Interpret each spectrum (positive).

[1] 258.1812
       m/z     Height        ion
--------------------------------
  258.1814         37 precursor
  240.1709        128 C12H22N3O2+ (loss of H2O)
  230.1863        261 C11H24N3O2+ (loss of CO)
  216.1705         46 C10H22N3O2+ (loss of C2H2O)
  213.1597         37
  199.1443        149 C10H19N2O2+ (loss of C2H5NO)
  198.1600        226 C10H20N3O+ (loss of C2H4O2)
  114.0916        218 C6H12NO+ (loss of C6H12N2O2)
  100.0761        999 C5H10NO+ (loss of C7H14N2O2)
   86.0605         36
   85.0765         35
   72.0813         51 C4H10N+ (loss of C8H14N2O3)
   72.0450         66 C3H6NO+ (loss of C9H18N2O2)
ID: Ion formula C12H24N3O3+; adduct and structure open. Likely class: Carboxylic acids and derivatives. Confidence 0.98. Retention time: 1.9 min.

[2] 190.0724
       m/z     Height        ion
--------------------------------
  190.0726        644 precursor
  184.9563        174
  169.0521        190
  169.0368         53
  167.0551         58
  166.9453        215
  163.0615        999 C7H7N4O+ (loss of HCN)
  149.1532         57
  144.0805         52
  130.0658         70
  126.0878         45
  121.0400        106 C6H5N2O+ (loss of C2H3N3)
   52.0706         41
ID: Ion formula C8H8N5O+; adduct and structure open. This ion alone may not settle the call. Confidence 0.94. Retention time: 2.5 min.

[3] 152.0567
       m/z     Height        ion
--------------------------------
  152.0567        999 precursor
  135.0300         79 C5H3N4O+ (loss of NH3)
  128.0455         20
  110.0348         28 C4H4N3O+ (loss of CH2N2)
  107.0491         21
   92.9011         37
ID: Ion formula C5H6N5O+; adduct and structure open. Confidence 1.00. Retention time: 1.1 min.

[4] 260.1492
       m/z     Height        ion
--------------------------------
  260.1492        344 precursor
  242.1385        102 C12H20NO4+ (loss of H2O)
  186.1124        418 C9H16NO3+ (loss of C3H6O2)
  182.1174         42 C10H16NO2+ (loss of C2H6O3)
  156.1019        999 C8H14NO2+ (loss of C4H8O3)
  144.1020        211 C7H14NO2+ (loss of C5H8O3)
  142.0863         42 C7H12NO2+ (loss of C5H10O3)
  139.0754        238 C8H11O2+ (loss of C4H11NO3)
  138.0913         68 C8H12NO+ (loss of C4H10O4)
  128.1070         48 C7H14NO+ (loss of C5H8O4)
  126.0915         66 C7H12NO+ (loss of C5H10O4)
  124.0759        272 C7H10NO+ (loss of C5H12O4)
  114.0916         62 C6H12NO+ (loss of C6H10O4)
  112.0761         38
  111.0808         62 C7H11O+ (loss of C5H11NO4)
  110.0603         77 C6H8NO+ (loss of C6H14O4)
  100.0761        153 C5H10NO+ (loss of C7H12O4)
   97.0652        142 C6H9O+ (loss of C6H13NO4)
   96.0812        171 C6H10N+ (loss of C6H12O5)
   74.0607         49 C3H8NO+ (loss of C9H14O4)
   59.0498        982   C3H7O+
   58.0658        320   C3H8N+
ID: Ion formula C12H22NO5+; adduct and structure open. Confidence 1.00. Retention time: 1.6 min.

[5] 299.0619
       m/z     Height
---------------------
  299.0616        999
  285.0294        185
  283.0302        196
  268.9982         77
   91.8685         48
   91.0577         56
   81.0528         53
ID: No confident match or formula. Retention time: 3.1 min.

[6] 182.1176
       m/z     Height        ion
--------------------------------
  182.1175        750 precursor
  176.9813        131
  164.1070        104 C10H14NO+ (loss of H2O)
  158.9774        180
  156.9976        107
  150.0915        999 C9H12NO+ (loss of CH4O)
  139.9823        710
  139.0753        370 C8H11O2+ (loss of C2H5N)
  138.0915        152 C8H12NO+ (loss of C2H4O)
  132.0810        111 C9H10N+ (loss of CH6O2)
  123.0804         78 C8H11O+ (loss of C2H5NO)
  122.0968        330 C8H12N+ (loss of C2H4O2)
  116.9664        727
  111.0807        364 C7H11O+ (loss of C3H5NO)
  109.0655        125 C7H9O+ (loss of C3H7NO)
  108.0819         68 C7H10N+ (loss of C3H6O2)
  107.0733         77
   96.0815        227 C6H10N+ (loss of C4H6O2)
   81.0705        244 C6H9+ (loss of C4H7NO2)
   80.9456         85
   79.0549        201 C6H7+ (loss of C4H9NO2)
   59.0499        134 C3H7O+ (loss of C7H9NO)
ID: Ion formula C10H16NO2+; adduct and structure open. Confidence 0.99. Retention time: 1.9 min.

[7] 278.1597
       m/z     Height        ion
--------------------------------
  260.1491         64 C12H22NO5+ (loss of H2O)
  242.1386        211 C12H20NO4+ (loss of 2 H2O)
  186.1125         45 C9H16NO3+ (loss of C3H8O3)
  182.1176         38
  157.0862         31
  156.1019        999 C8H14NO2+ (loss of C4H10O4)
  139.0754        169 C8H11O2+ (loss of C4H13NO4)
  138.0913         48 C8H12NO+ (loss of C4H12O5)
  124.0759        251 C7H10NO+ (loss of C5H14O5)
   96.0812         48 C6H10N+ (loss of C6H14O6)
   59.0498        379   C3H7O+
ID: Likely formula C12H23NO6 ([M+H]+, ion C12H24NO6+). Likely class: Organooxygen compounds. Confidence 0.99. Retention time: 1.5 min.
Ranked candidates for C12H23NO6 [M+H]+: COC(C)C(=O)NC(C(C)O)C(C)(O)C(C=O)OC 13% | COC(C)C(=O)NC1C(C)OC(O)C(OC)C1(C)O (in silico) 3% | other 84%

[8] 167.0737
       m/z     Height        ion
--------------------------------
  167.0745         87 precursor
  149.0631         85 C6H13O2S+ (loss of H2O)
  144.0013         70
  139.0978        386
  129.9857         51
  122.0714        290
  103.0755         36
   85.0653        999 C5H9O+ (loss of CH6O2S)
   81.0452        204
   67.0548         91 C5H7+ (loss of CH8O3S)
   57.0341         61 C3H5O+ (loss of C3H10O2S)
ID: Likely formula C6H14O3S ([M+H]+, ion C6H15O3S+). Confidence 0.94. Retention time: 1.0 min.
Ranked candidates for C6H14O3S [M+H]+: C[S+]([O-])CCC(O)CCO (in silico) 15% | CC(O)C(O)CC[S+](C)[O-] (in silico) 6% | other 79%

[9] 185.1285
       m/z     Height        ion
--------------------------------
  185.1286        119 precursor
  143.1180        122 C7H15N2O+ (loss of C2H2O)
  126.0915        999 C7H12NO+ (loss of C2H5NO)
  125.1075        200 C7H13N2+ (loss of C2H4O2)
  100.0761         73 C5H10NO+ (loss of C4H7NO)
   98.0605         88 C5H8NO+ (loss of C4H9NO)
ID: Ion formula C9H17N2O2+; adduct and structure open. Confidence 1.00. Retention time: 1.8 min.

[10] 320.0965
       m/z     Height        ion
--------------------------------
  320.0970        156 precursor
  188.0544        999 C6H7N5NaO+ (loss of C5H8O4)
  174.0382        225
   74.0970         41  C4H12N+
ID: Likely formula C11H15N5O5 ([M+Na]+, ion C11H15N5NaO5+). This ion alone may not settle the call. Confidence 0.92. Retention time: 1.4 min.

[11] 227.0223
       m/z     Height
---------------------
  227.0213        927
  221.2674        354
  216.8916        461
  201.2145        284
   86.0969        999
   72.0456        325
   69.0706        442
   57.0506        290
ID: No confident match or formula. Retention time: 2.7 min.

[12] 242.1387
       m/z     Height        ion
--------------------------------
  242.1385         78 precursor
  156.1019        999 C8H14NO2+ (loss of C4H6O2)
  139.0753        101 C8H11O2+ (loss of C4H9NO2)
  138.0913         39
  124.0758        334 C7H10NO+ (loss of C5H10O3)
   96.0812         54 C6H10N+ (loss of C6H10O4)
   59.0498        443 C3H7O+ (loss of C9H13NO3)
ID: Ion formula C12H20NO4+; adduct and structure open. Confidence 1.00. Retention time: 1.5 min.

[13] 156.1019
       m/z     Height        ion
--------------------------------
  156.1019        999 precursor
  124.0759        986 C7H10NO+ (loss of CH4O)
  111.0808         41 C7H11O+ (loss of CH3NO)
   96.0812        256 C6H10N+ (loss of C2H4O2)
   79.0548         56 C6H7+ (loss of C2H7NO2)
ID: Ion formula C8H14NO2+; adduct and structure open. Confidence 1.00. Retention time: 1.9 min.

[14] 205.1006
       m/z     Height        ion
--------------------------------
  205.1015         32 precursor
  167.0551         36
  163.0898         71 C6H15N2OS+ (loss of C2H2O)
  146.0627         47
  114.0553        999 C5H8NO2+ (loss of C3H9NS)
   98.0605         77 C5H8NO+ (loss of C3H9NOS)
   92.0534        103 C3H10NS+ (loss of C5H7NO2)
   75.0269        583 C3H7S+ (loss of C5H10N2O2)
   72.0450        338 C3H6NO+ (loss of C5H11NOS)
ID: Likely formula C8H16N2O2S ([M+H]+, ion C8H17N2O2S+). Confidence 0.99. Retention time: 2.1 min.
Ranked candidates for C8H16N2O2S [M+H]+: CSCCNC(=O)CCNC(C)=O (in silico) 22% | other 78%

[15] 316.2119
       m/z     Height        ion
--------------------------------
  316.2119        182 precursor
  128.1071         39
  123.1170        226 C9H15+ (loss of C7H15NO5)
  115.0392         46  C5H7O3+
  102.0917        999 C5H12NO+
   84.0814         37
   81.0704         77    C6H9+
   62.0608         60  C2H8NO+
ID: Likely formula C16H29NO5 ([M+H]+, ion C16H30NO5+). Likely class: Fatty Acyls. Confidence 0.91. Retention time: 2.8 min.
Ranked candidates for C16H29NO5 [M+H]+: COC(=O)CCC(=O)OCCN1C(C)(C)CC(O)CC1(C)C 11% | CC1(C)CC(OC(=O)CCCC(=O)O)CC(C)(C)N1CCO (in silico) 3% | COC(=O)CCC(=O)OC1CC(C)(C)N(CCO)C(C)(C)C1 (in silico) 3% | other 83%

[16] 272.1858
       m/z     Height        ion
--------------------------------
  272.1856        395 precursor
  224.1495         58
  140.1434         58 C9H18N+ (loss of C5H8O4)
  123.1170        222 C9H15+ (loss of C5H11NO4)
  115.0392         51 C5H7O3+ (loss of C9H19NO)
   84.0813         56 C5H10N+ (loss of C9H16O4)
   81.0704         75 C6H9+ (loss of C8H17NO4)
   58.0658        999   C3H8N+
ID: Likely formula C14H25NO4 ([M+H]+, ion C14H26NO4+). Confidence 0.98. Retention time: 3.0 min.
Ranked candidates for C14H25NO4 [M+H]+: COC(=O)CCC(=O)OC1CC(C)(C)NC(C)(C)C1 25% | CC1(C)CC(OC(=O)CCCC(=O)O)CC(C)(C)N1 23% | CC(CC(=O)OC1CC(C)(C)NC(C)(C)C1)C(=O)O 4% | other 48%

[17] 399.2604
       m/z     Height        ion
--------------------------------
  381.6961         41
  346.9490         31
  303.3342         45
  238.0247         34
  217.2001        231
  199.1800        137
  173.0921        999 C7H13N2O3+
  167.1739         34
  110.9843         32
   86.0970        337  C5H12N+
   70.0658        695   C4H8N+
ID: Likely formula C19H34N4O5 ([M+H]+, ion C19H35N4O5+). Confidence 0.98. Retention time: 3.3 min.

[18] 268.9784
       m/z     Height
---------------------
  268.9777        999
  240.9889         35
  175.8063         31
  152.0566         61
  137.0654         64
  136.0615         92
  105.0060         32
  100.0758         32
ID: No annotation. Retention time: 1.3 min.

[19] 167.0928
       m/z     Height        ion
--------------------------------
  167.0926        794 precursor
  149.0629         76
  144.0014        148
  139.0980        588 C6H11N4+ (loss of CO)
  129.9857        104
  122.0715        502 C6H8N3+ (loss of CH3NO)
  103.0756         36
   85.0653        999 C5H9O+ (loss of C2H2N4)
   82.9452         34
   81.0453        343 C4H5N2+ (loss of C3H6N2O)
   67.0549         92 C5H7+ (loss of C2H4N4O)
   57.0341         78 C3H5O+ (loss of C4H6N4)
ID: Likely formula C7H10N4O ([M+H]+, ion C7H11N4O+). Confidence 0.95. Retention time: 1.0 min.
Ranked candidates for C7H10N4O [M+H]+: 4-amino-5-formamidomethyl-2-methylpyrimidine, Cc1ncc(CNC=O)c(N)n1 46% | other 54%

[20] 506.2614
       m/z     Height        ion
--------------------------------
  279.1332        450 C12H17N5O3+•
  224.1597        106
  179.0335         56  C9H7O4+
  167.9467         55
  154.1100         58 C6H12N5+
   86.0970        167  C5H12N+
   70.0658        999   C4H8N+
ID: Likely formula C24H35N5O7 ([M+H]+, ion C24H36N5O7+). Confidence 0.98. Retention time: 3.3 min.

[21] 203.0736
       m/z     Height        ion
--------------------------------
  203.0735        146 precursor
  167.0523         72 C9H11OS+ (loss of 2 H2O)
  155.0520         71 C8H11OS+ (loss of CH4O2)
  145.0318         98 C6H9O2S+ (loss of C3H6O)
  135.0805        999 C9H11O+ (loss of H4O2S)
  125.0419         39
  113.0422        492 C6H9S+ (loss of C3H6O3)
  109.0651        302 C7H9O+ (loss of C2H6O2S)
  107.0859        125 C8H11+ (loss of CH4O3S)
   99.0269         58 C5H7S+ (loss of C4H8O3)
   95.0497         86 C6H7O+ (loss of C3H8O2S)
   93.0706        115 C7H9+ (loss of C2H6O3S)
   91.0546         34
   83.0497        707 C5H7O+ (loss of C4H8O2S)
   81.0704         37
   79.0548        102 C6H7+ (loss of C3H8O3S)
   62.9904         33
   58.9956         43 C2H3S+ (loss of C7H12O3)
ID: Precursor ion composition C9H15O3S+; no structure assigned. Retention time: 1.6 min.

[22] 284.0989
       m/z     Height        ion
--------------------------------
  269.9782        126
  152.0567        999 C5H6N5O+ (loss of C5H8O4)
  150.0777         54 C6H8N5+ (loss of C4H6O5)
ID: Likely formula C10H13N5O5 ([M+H]+, ion C10H14N5O5+). Confidence 0.97. Retention time: 1.2 min.
Ranked candidates for C10H13N5O5 [M+H]+: Guanosine, Nc1nc2c(ncn2C2OC(CO)C(O)C2O)c(=O)[nH]1 42% | other 58%

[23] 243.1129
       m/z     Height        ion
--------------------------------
  243.1128        202 precursor
  225.1023        999 C14H13N2O+ (loss of H2O)
  197.1075        365 C13H13N2+ (loss of CH2O2)
  190.9847         41
  102.0919         56
ID: Likely formula C14H14N2O2 ([M+H]+, ion C14H15N2O2+). Confidence 0.96. Retention time: 3.0 min.

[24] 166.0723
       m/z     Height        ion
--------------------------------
  166.0723        999 precursor
  153.0406         33
  149.0458        111 C6H5N4O+ (loss of NH3)
  135.0303          8 C5H3N4O+ (loss of CH5N)
  128.0455         12
  120.0808          7
  110.0351         10 C4H4N3O+ (loss of C2H4N2)
  109.0511         14 C4H5N4+ (loss of C2H3NO)
ID: Likely formula C6H7N5O ([M+H]+, ion C6H8N5O+). Confidence 0.94. Retention time: 1.3 min.
Ranked candidates for C6H7N5O [M+H]+: Cn1c(=O)[nH]c2[nH]cnc2c1=N 19% | 1-Methylguanine, Cn1c(N)nc2nc[nH]c2c1=O 19% | 2-(methylamino)-1,7-dihydropurin-6-one, CNc1nc2nc[nH]c2c(=O)[nH]1 9% | other 53%

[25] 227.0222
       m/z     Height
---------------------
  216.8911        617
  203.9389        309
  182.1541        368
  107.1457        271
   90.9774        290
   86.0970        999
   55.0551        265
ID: Not annotated. Retention time: 2.5 min.

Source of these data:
Species: Synechocystis sp. PCC 6803 substr. GT-T
Mass spectrometer: Q Exactive HF
Preparation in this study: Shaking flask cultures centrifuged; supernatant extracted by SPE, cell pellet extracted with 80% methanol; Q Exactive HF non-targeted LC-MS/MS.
Setting: shaking flask culture
Material: culture supernatant
Extract: solid phase extraction
Title: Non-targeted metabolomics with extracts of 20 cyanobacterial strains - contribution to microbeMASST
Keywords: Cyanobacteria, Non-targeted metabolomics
